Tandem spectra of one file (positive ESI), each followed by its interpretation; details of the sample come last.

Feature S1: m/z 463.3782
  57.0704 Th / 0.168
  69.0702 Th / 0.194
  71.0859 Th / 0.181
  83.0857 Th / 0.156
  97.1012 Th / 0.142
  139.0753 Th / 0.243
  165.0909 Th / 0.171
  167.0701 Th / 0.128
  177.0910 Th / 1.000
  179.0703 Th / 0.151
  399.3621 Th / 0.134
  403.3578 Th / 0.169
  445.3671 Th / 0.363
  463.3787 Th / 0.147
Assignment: Composition C29H51O4+; not identified further. Retention 514 s.
Peak assignments: 57.0704 = C4H9+; 69.0702 = C5H9+; 71.0859 = C5H11+; 83.0857 = C6H11+; 97.1012 = C7H13+; 139.0753 = C8H11O2+; 165.0909 = C10H13O2+; 167.0701 = C9H11O3+; 177.0910 = C11H13O2+; 179.0703 = C10H11O3+; 399.3621 = C28H47O+ (CH2O2 + H2O lost); 403.3578 = C27H47O2+ (C2H4O2 lost); 445.3671 = C29H49O3+ (H2O lost); 463.3787 = C29H51O4+ (precursor)

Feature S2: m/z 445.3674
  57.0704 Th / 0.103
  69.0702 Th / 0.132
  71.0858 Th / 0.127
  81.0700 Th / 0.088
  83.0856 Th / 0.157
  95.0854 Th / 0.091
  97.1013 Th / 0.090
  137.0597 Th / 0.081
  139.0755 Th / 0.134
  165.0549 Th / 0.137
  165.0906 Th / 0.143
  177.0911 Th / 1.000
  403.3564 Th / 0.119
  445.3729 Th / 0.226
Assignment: Composition C29H49O3+; not identified further. Likely class: Prenol lipids. Retention 514 s.
Peak assignments: 57.0704 = C4H9+; 69.0702 = C5H9+; 71.0858 = C5H11+; 81.0700 = C6H9+; 83.0856 = C6H11+; 95.0854 = C7H11+; 97.1013 = C7H13+; 137.0597 = C8H9O2+; 139.0755 = C8H11O2+; 165.0549 = C9H9O3+; 165.0906 = C10H13O2+; 177.0911 = C11H13O2+; 403.3564 = C27H47O2+ (C2H2O lost)

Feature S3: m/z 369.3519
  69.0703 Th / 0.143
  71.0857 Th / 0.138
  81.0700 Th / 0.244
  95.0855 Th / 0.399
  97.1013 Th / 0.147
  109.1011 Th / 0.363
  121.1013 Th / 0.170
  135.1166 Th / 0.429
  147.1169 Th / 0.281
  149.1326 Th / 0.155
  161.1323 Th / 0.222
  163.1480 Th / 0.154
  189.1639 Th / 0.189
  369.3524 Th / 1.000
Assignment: Composition C27H45+; not identified further. Likely class: Steroids and steroid derivatives. Retention 514 s.
Peak assignments: 69.0703 = C5H9+; 71.0857 = C5H11+; 81.0700 = C6H9+; 95.0855 = C7H11+; 97.1013 = C7H13+; 109.1011 = C8H13+; 147.1169 = C11H15+; 149.1326 = C11H17+; 161.1323 = C12H17+; 163.1480 = C12H19+; 189.1639 = C14H21+; 369.3524 = C27H45+ (precursor)

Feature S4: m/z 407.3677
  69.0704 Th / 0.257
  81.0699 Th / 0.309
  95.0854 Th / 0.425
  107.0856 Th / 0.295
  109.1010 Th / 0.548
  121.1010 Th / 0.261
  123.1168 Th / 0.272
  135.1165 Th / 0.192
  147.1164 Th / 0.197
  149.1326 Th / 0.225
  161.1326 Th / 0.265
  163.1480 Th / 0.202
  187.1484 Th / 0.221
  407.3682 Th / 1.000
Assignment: Composition C30H47+; not identified further. Retention 515 s.
Peak assignments: 69.0704 = C5H9+; 81.0699 = C6H9+; 95.0854 = C7H11+; 107.0856 = C8H11+; 109.1010 = C8H13+; 123.1168 = C9H15+; 147.1164 = C11H15+; 149.1326 = C11H17+; 161.1326 = C12H17+; 163.1480 = C12H19+; 187.1484 = C14H19+; 407.3682 = C30H47+ (precursor)

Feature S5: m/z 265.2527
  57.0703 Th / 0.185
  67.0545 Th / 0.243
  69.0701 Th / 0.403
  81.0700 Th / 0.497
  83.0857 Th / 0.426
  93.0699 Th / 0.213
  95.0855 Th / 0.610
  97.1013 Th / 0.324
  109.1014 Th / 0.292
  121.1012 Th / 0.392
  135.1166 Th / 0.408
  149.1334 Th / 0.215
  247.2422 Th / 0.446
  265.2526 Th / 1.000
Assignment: FA 18:1, C18H34O2, [M+H-H2O]+ (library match). Class: fatty acid. Retention 520 s.
Peak assignments: 57.0703 = C4H9+; 67.0545 = C5H7+; 69.0701 = C5H9+; 81.0700 = C6H9+; 83.0857 = C6H11+; 93.0699 = C7H9+; 95.0855 = C7H11+; 97.1013 = C7H13+; 109.1014 = C8H13+; 149.1334 = C11H17+; 247.2422 = C18H31+ (H2O lost); 265.2526 = C18H33O+ (precursor)

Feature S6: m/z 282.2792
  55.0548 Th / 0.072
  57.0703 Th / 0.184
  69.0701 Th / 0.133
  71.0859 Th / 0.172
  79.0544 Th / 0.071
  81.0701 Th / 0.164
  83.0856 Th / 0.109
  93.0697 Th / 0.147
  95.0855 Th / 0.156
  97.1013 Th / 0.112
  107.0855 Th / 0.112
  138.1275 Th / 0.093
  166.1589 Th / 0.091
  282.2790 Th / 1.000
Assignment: Composition C18H36NO+; not identified further. Possibly formed in the source. Retention 523 s.
Peak assignments: 55.0548 = C4H7+; 57.0703 = C4H9+; 69.0701 = C5H9+; 71.0859 = C5H11+; 79.0544 = C6H7+; 81.0701 = C6H9+; 83.0856 = C6H11+; 93.0697 = C7H9+; 95.0855 = C7H11+; 97.1013 = C7H13+; 107.0855 = C8H11+; 138.1275 = C9H16N+; 166.1589 = C11H20N+; 282.2790 = C18H36NO+ (precursor)

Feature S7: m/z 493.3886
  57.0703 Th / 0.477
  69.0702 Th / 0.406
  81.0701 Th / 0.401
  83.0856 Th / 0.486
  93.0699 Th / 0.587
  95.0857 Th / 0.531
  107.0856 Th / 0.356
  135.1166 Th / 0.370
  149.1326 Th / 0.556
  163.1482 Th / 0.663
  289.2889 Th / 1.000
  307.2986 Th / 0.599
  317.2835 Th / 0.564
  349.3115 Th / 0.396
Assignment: Ion formula probably C30H53O5+. Retention 528 s.
Peak assignments: 57.0703 = C4H9+; 69.0702 = C5H9+; 81.0701 = C6H9+; 83.0856 = C6H11+; 93.0699 = C7H9+; 95.0857 = C7H11+; 107.0856 = C8H11+; 149.1326 = C11H17+; 163.1482 = C12H19+; 289.2889 = C21H37+; 307.2986 = C21H39O+; 317.2835 = C22H37O+

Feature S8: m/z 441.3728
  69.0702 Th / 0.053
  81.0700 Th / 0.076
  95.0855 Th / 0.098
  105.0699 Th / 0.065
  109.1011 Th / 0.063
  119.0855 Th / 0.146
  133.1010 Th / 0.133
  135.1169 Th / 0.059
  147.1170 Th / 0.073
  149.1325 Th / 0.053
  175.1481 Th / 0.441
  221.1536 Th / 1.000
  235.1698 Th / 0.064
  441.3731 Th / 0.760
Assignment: Composition C30H49O2+; not identified further. Likely class: Prenol lipids. Retention 530 s.
Peak assignments: 69.0702 = C5H9+; 81.0700 = C6H9+; 95.0855 = C7H11+; 105.0699 = C8H9+; 109.1011 = C8H13+; 119.0855 = C9H11+; 133.1010 = C10H13+; 147.1170 = C11H15+; 149.1325 = C11H17+; 175.1481 = C13H19+; 221.1536 = C14H21O2+; 235.1698 = C15H23O2+; 441.3731 = C30H49O2+ (precursor)

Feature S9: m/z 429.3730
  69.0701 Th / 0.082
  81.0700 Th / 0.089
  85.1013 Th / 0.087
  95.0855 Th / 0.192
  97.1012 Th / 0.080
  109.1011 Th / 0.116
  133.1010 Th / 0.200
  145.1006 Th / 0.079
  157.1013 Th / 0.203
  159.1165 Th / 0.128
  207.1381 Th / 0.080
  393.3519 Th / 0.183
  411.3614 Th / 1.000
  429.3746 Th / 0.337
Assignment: Likely formula C29H48O2 ([M+H]+, ion C29H49O2+). Likely class: Steroids and steroid derivatives. Retention 535 s.
Chance of each structure for C29H48O2 [M+H]+: 6alpha-hydroxystigmast-4-en-3-one, CCC(CCC(C)C1CCC2C3CC(O)C4=CC(=O)CCC4(C)C3CCC12C)C(C)C, p=6%; CCC(CCC(C)C1CCC2C3C(=O)C=C4CC(O)CCC4(C)C3CCC12C)C(C)C, p=6%; other, p=88%
Peak assignments: 69.0701 = C5H9+; 81.0700 = C6H9+; 85.1013 = C6H13+; 95.0855 = C7H11+; 97.1012 = C7H13+; 109.1011 = C8H13+; 133.1010 = C10H13+; 145.1006 = C11H13+; 157.1013 = C12H13+; 159.1165 = C12H15+; 207.1381 = C13H19O2+; 393.3519 = C29H45+ (2 H2O lost); 411.3614 = C29H47O+ (H2O lost); 429.3746 = C29H49O2+ (precursor)

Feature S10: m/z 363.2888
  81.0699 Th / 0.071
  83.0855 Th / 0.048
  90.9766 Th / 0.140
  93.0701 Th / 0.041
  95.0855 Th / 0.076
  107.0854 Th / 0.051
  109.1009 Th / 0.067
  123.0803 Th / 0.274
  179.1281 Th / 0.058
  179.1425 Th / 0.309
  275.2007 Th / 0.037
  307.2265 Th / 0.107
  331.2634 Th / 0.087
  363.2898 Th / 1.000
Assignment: Composition C23H39O3+; not identified further. Likely class: Fatty Acyls. Retention 537 s.
Peak assignments: 81.0699 = C6H9+; 83.0855 = C6H11+; 93.0701 = C7H9+; 95.0855 = C7H11+; 107.0854 = C8H11+; 109.1009 = C8H13+; 123.0803 = C8H11O+; 179.1425 = C12H19O+; 275.2007 = C18H27O2+ (C5H12O lost); 307.2265 = C19H31O3+ (C4H8 lost); 331.2634 = C22H35O2+ (CH4O lost); 363.2898 = C23H39O3+ (precursor)

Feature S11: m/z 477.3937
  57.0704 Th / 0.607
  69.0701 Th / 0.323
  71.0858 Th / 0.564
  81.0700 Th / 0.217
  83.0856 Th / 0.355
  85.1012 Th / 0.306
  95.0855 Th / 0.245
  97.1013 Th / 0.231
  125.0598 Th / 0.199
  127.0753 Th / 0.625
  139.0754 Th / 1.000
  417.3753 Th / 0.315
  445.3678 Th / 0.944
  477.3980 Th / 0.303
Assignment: Composition C30H53O4+; not identified further. Retention 538 s.
Peak assignments: 57.0704 = C4H9+; 69.0701 = C5H9+; 71.0858 = C5H11+; 81.0700 = C6H9+; 83.0856 = C6H11+; 85.1012 = C6H13+; 95.0855 = C7H11+; 97.1013 = C7H13+; 125.0598 = C7H9O2+; 127.0753 = C7H11O2+; 139.0754 = C8H11O2+; 445.3678 = C29H49O3+ (CH4O lost); 477.3980 = C30H53O4+ (precursor)

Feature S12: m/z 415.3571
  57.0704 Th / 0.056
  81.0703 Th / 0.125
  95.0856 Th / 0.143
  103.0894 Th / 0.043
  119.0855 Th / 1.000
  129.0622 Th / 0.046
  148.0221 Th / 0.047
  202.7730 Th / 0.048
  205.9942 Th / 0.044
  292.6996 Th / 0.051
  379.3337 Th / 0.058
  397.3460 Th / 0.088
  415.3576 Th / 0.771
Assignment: Composition C28H47O2+; not identified further. Likely class: Steroids and steroid derivatives. Retention 546 s.
Chance of each structure for C28H46O2 [M+H]+: C=C1C(=CC=C2CCCC3(C)C2CCC3C(C)CCC(C)C(C)C)CC(O)CC1O, p=10%; CCC(CCCC1CCC2C3C(=O)C=C4CC(O)CCC4(C)C3CCC12C)C(C)C, p=6%; CC(CCCC(C)(C)C)C1CCC2C3C(=O)C=C4CC(O)CCC4(C)C3CCC12C, p=6%; 7-Ketocampesterol, CC(C)C(C)CCC(C)C1CCC2C3C(=O)C=C4CC(O)CCC4(C)C3CCC12C, p=3%; other, p=75%
Peak assignments: 57.0704 = C4H9+; 81.0703 = C6H9+; 95.0856 = C7H11+; 119.0855 = C9H11+; 397.3460 = C28H45O+ (H2O lost); 415.3576 = C28H47O2+ (precursor)

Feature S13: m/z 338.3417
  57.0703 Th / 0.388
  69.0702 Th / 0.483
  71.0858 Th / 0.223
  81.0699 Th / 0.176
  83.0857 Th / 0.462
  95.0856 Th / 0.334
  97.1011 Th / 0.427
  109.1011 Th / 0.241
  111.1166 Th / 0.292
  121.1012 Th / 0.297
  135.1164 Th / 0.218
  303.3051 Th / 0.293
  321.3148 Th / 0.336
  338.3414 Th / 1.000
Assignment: Lipid FA 22:1 amide (C22H43NO, [M+H]+), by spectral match. Compound class: fatty acid amide. Retention 547 s.
Peak assignments: 57.0703 = C4H9+; 69.0702 = C5H9+; 71.0858 = C5H11+; 81.0699 = C6H9+; 83.0857 = C6H11+; 95.0856 = C7H11+; 97.1011 = C7H13+; 109.1011 = C8H13+; 111.1166 = C8H15+; 303.3051 = C22H39+ (H2O + NH3 lost); 321.3148 = C22H41O+ (NH3 lost); 338.3414 = C22H44NO+ (precursor)

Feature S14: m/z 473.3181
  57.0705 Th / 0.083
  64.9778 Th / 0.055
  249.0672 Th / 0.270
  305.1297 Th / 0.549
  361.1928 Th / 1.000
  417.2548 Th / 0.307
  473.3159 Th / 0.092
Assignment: Likely formula C29H45O3P ([M+H]+, ion C29H46O3P+). Likely class: Benzene and substituted derivatives. Retention 547 s.
Chance of each structure for C29H45O3P [M+H]+: CC(C)(C)c1ccc(OP(C)(=O)Oc2ccc(C(C)(C)C)cc2C(C)(C)C)c(C(C)(C)C)c1, p=25%; bis(2,4-ditert-butylphenyl) methyl phosphite, COP(Oc1ccc(C(C)(C)C)cc1C(C)(C)C)Oc1ccc(C(C)(C)C)cc1C(C)(C)C, p=14%; Cc1cc(C(C)(C)C)c(OP(O)Oc2ccc(C(C)(C)C)cc2C(C)(C)C)c(C(C)(C)C)c1, p=11%; other, p=50%
Peak assignments: 57.0705 = C4H9+; 249.0672 = C13H14O3P+; 305.1297 = C17H22O3P+; 361.1928 = C21H30O3P+; 417.2548 = C25H38O3P+ (C4H8 lost); 473.3159 = C29H46O3P+ (precursor)

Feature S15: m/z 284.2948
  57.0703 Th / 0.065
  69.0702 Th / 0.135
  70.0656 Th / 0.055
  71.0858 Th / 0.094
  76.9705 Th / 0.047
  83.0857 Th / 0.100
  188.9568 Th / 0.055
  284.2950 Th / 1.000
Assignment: Composition C18H38NO+; not identified further. Retention 549 s.
Peak assignments: 57.0703 = C4H9+; 69.0702 = C5H9+; 70.0656 = C4H8N+; 71.0858 = C5H11+; 83.0857 = C6H11+; 284.2950 = C18H38NO+ (precursor)

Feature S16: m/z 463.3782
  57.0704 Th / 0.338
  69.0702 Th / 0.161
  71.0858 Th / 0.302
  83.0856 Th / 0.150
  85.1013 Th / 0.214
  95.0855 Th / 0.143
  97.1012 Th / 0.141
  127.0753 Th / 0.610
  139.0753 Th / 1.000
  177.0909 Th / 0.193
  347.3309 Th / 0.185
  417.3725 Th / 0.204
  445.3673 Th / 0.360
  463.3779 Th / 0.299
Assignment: Composition C29H51O4+; not identified further. Retention 555 s.
Peak assignments: 57.0704 = C4H9+; 69.0702 = C5H9+; 71.0858 = C5H11+; 83.0856 = C6H11+; 85.1013 = C6H13+; 95.0855 = C7H11+; 97.1012 = C7H13+; 127.0753 = C7H11O2+; 139.0753 = C8H11O2+; 177.0909 = C11H13O2+; 347.3309 = C24H43O+; 417.3725 = C28H49O2+ (CH2O2 lost); 445.3673 = C29H49O3+ (H2O lost); 463.3779 = C29H51O4+ (precursor)

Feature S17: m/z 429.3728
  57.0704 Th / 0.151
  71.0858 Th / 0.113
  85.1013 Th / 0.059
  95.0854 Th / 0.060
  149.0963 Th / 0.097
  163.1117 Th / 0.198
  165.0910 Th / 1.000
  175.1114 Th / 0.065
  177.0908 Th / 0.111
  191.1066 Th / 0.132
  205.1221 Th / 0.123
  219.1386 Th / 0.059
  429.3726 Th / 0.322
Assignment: Composition C29H49O2+; not identified further. Likely class: Prenol lipids. Retention 583 s.
Chance of each structure: Cc1c(C)c2c(c(C)c1O)C=CC(C)(CCCC(C)CCCC(C)CCCC(C)C)O2 as [M+H]+, p=12%; Tocopherylquinone, CC1=C(C)C(=O)C(CCC(C)(O)CCCC(C)CCCC(C)CCCC(C)C)=C(C)C1=O as [M+H-H2O]+, p=9%; Cc1c(C)c2c(c(C)c1O)CCC(C)(CCCC(C)CCCC(C)CCCC(C)(C)O)O2 as [M+H-H2O]+, p=4%; 13-hydroxy-alpha-tocopherol, Cc1c(C)c2c(c(C)c1O)CCC(C)(CCCC(C)CCCC(C)CCCC(C)CO)O2 as [M+H-H2O]+, p=3%; other, p=72%
Peak assignments: 57.0704 = C4H9+; 71.0858 = C5H11+; 85.1013 = C6H13+; 95.0854 = C7H11+; 149.0963 = C10H13O+; 163.1117 = C11H15O+; 165.0910 = C10H13O2+; 175.1114 = C12H15O+; 177.0908 = C11H13O2+; 191.1066 = C12H15O2+; 205.1221 = C13H17O2+; 219.1386 = C14H19O2+; 429.3726 = C29H49O2+ (precursor)

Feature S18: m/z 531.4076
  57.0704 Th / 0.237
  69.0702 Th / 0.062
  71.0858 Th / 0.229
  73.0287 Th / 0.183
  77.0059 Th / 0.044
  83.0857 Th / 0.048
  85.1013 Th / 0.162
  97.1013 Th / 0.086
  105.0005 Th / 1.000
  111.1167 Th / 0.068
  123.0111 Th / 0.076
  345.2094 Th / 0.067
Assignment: C30H58O5S, [M+H]+: CCCCCCCCCCCCOC(=O)CCSCCC(=O)OCCCCCCC(O)CCCCC or an isomer (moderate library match). The spectrum does not place double bonds or branches. Retention 588 s.
Peak assignments: 71.0858 = C5H11+; 73.0287 = C3H5O2+; 77.0059 = C2H5OS+; 83.0857 = C6H11+; 85.1013 = C6H13+; 97.1013 = C7H13+; 105.0005 = C3H5O2S+; 111.1167 = C8H15+; 123.0111 = C3H7O3S+; 345.2094 = C18H33O4S+

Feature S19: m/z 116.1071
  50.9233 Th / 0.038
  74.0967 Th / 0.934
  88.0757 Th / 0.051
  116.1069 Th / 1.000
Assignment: Composition C6H14NO+; not identified further. Likely class: Carboxylic acids and derivatives. Retention 622 s.
Peak assignments: 74.0967 = C4H12N+ (C2H2O lost); 88.0757 = C4H10NO+ (C2H4 lost); 116.1069 = C6H14NO+ (precursor)

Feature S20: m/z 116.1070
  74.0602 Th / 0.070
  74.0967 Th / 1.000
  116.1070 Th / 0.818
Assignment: Composition C6H14NO+; not identified further. Likely class: Carboxylic acids and derivatives. Retention 655 s.
Peak assignments: 74.0602 = C3H8NO+ (C3H6 lost); 74.0967 = C4H12N+ (C2H2O lost); 116.1070 = C6H14NO+ (precursor)

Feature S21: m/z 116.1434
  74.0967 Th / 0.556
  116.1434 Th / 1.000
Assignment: Likely formula C7H17N ([M+H]+, ion C7H18N+). Likely class: Organonitrogen compounds. Retention 707 s.
Peak assignments: 74.0967 = C4H12N+ (C3H6 lost); 116.1434 = C7H18N+ (precursor)

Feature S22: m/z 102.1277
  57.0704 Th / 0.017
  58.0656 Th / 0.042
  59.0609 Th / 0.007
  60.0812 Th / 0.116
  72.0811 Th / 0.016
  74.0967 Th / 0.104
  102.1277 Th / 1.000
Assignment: Composition C6H16N+; not identified further. Likely class: Organonitrogen compounds. Retention 707 s.
Peak assignments: 57.0704 = C4H9+ (C2H7N lost); 58.0656 = C3H8N+ (C3H8 lost); 60.0812 = C3H10N+ (C3H6 lost); 72.0811 = C4H10N+ (C2H6 lost); 74.0967 = C4H12N+ (C2H4 lost); 102.1277 = C6H16N+ (precursor)

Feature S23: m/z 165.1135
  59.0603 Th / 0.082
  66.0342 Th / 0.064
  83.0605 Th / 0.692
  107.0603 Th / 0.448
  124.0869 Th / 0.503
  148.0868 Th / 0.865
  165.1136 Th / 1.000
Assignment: Composition C8H13N4+; not identified further. Retention 708 s.
Peak assignments: 59.0603 = C2H7N2+; 66.0342 = C4H4N+ (C4H9N3 lost); 83.0605 = C4H7N2+ (C4H6N2 lost); 107.0603 = C6H7N2+ (C2H6N2 lost); 124.0869 = C6H10N3+ (C2H3N lost); 148.0868 = C8H10N3+ (NH3 lost); 165.1136 = C8H13N4+ (precursor)

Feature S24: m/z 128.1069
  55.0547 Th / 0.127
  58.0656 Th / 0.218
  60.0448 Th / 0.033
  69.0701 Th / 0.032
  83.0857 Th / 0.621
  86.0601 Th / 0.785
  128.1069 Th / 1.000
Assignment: Likely formula C7H13NO ([M+H]+, ion C7H14NO+). Retention 709 s.
Peak assignments: 55.0547 = C4H7+ (C3H7NO lost); 58.0656 = C3H8N+ (C4H6O lost); 60.0448 = C2H6NO+ (C5H8 lost); 69.0701 = C5H9+ (C2H5NO lost); 83.0857 = C6H11+ (CH3NO lost); 86.0601 = C4H8NO+ (C3H6 lost); 128.1069 = C7H14NO+ (precursor)

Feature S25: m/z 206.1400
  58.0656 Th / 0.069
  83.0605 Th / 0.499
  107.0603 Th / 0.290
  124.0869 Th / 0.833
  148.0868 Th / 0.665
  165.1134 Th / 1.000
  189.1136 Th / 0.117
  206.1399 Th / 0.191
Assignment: Composition C10H16N5+; not identified further. Retention 709 s.
Peak assignments: 58.0656 = C3H8N+; 83.0605 = C4H7N2+; 107.0603 = C6H7N2+ (C4H9N3 lost); 124.0869 = C6H10N3+ (C4H6N2 lost); 148.0868 = C8H10N3+ (C2H6N2 lost); 165.1134 = C8H13N4+ (C2H3N lost); 189.1136 = C10H13N4+ (NH3 lost); 206.1399 = C10H16N5+ (precursor)

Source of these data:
Source given for the study: environmental samples
Mass spectrometer: Q Exactive
Preparation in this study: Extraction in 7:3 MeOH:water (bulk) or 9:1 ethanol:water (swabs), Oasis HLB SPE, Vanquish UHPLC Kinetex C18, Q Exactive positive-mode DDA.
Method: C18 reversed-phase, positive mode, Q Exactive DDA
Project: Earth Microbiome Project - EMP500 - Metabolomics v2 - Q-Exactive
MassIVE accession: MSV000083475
